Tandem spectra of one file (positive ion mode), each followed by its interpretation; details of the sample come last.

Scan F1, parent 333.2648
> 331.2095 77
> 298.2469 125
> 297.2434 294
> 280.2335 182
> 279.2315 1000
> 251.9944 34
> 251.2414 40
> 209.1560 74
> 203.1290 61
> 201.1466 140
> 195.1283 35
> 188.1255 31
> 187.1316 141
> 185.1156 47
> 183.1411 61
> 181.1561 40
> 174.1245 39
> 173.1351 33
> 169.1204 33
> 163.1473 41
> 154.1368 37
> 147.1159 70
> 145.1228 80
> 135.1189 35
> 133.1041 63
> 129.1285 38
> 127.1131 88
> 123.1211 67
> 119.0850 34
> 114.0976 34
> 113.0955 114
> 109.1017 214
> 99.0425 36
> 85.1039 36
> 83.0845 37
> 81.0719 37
C18H37O5+; most likely C18H36O5 as [M+H]+. No structure assigned. Class: Fatty Acyls. Retention time: 4.8 min.
Structure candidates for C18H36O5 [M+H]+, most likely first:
- 10,11,12-trihydroxyoctadecanoic acid, CCCCCCC(O)C(O)C(O)CCCCCCCCC(=O)O, p=9%
- 9,11,12-trihydroxyoctadecanoic acid, CCCCCCC(O)C(O)CC(O)CCCCCCCC(=O)O, p=4%
- 9,10,12-trihydroxyoctadecanoic acid, CCCCCCC(O)CC(O)C(O)CCCCCCCC(=O)O, p=4%
- Isophloionolic acid, O=C(O)CCCCCCCC(O)C(O)CCCCCCCCO, p=3%
- something else, p=80%
Annotated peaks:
- 109.1017: C8H13+
- 113.0955: C7H13O+
- 145.1228: C8H17O2+
- 147.1159: C11H15+
- 163.1473: C12H19+
- 187.1316: C10H19O3+
- 279.2315: C18H31O2+ (3 H2O lost)
- 297.2434: C18H33O3+ (2 H2O lost)

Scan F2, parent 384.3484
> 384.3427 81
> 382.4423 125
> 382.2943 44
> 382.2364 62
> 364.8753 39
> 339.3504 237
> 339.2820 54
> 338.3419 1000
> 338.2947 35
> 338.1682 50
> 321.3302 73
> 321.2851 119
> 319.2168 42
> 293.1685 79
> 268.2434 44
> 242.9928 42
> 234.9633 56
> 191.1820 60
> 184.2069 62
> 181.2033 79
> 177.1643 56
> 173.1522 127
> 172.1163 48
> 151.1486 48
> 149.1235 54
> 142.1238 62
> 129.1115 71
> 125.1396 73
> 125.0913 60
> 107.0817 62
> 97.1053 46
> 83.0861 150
Composition C23H46NO3+; not identified further. Retention time: 7.7 min.
Annotated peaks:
- 83.0861: C6H11+
- 151.1486: C11H19+
- 173.1522: C10H21O2+
- 177.1643: C13H21+
- 338.3419: C22H44NO+ (CH2O2 lost)
- 384.3427: precursor

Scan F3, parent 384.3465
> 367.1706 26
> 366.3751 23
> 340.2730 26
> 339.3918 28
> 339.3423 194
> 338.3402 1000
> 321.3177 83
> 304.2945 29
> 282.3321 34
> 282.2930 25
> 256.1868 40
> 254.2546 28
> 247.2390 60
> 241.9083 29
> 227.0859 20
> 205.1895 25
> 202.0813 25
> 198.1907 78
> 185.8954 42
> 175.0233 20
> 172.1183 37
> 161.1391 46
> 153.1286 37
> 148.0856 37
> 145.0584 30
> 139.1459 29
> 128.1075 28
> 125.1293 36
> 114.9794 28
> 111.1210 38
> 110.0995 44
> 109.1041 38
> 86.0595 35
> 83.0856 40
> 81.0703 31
Composition C23H46NO3+; not identified further. Retention time: 7.7 min.
Annotated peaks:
- 338.3402: C22H44NO+ (CH2O2 lost)

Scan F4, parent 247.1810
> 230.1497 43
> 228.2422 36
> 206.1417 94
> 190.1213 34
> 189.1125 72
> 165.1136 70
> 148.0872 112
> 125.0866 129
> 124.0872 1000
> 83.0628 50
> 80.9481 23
C15H22N2O, [M+H]+: CC(=O)NCCCCNCC=Cc1ccccc1 or an isomer (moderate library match). Retention time: 9.9 min.
Annotated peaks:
- 148.0872: C10H12O+•

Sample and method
Mass spectrometer: maXis
Study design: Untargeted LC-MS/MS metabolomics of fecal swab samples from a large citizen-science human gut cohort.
Run type: blank
Project: AmericanGut3K dataset
Tags: Fecal
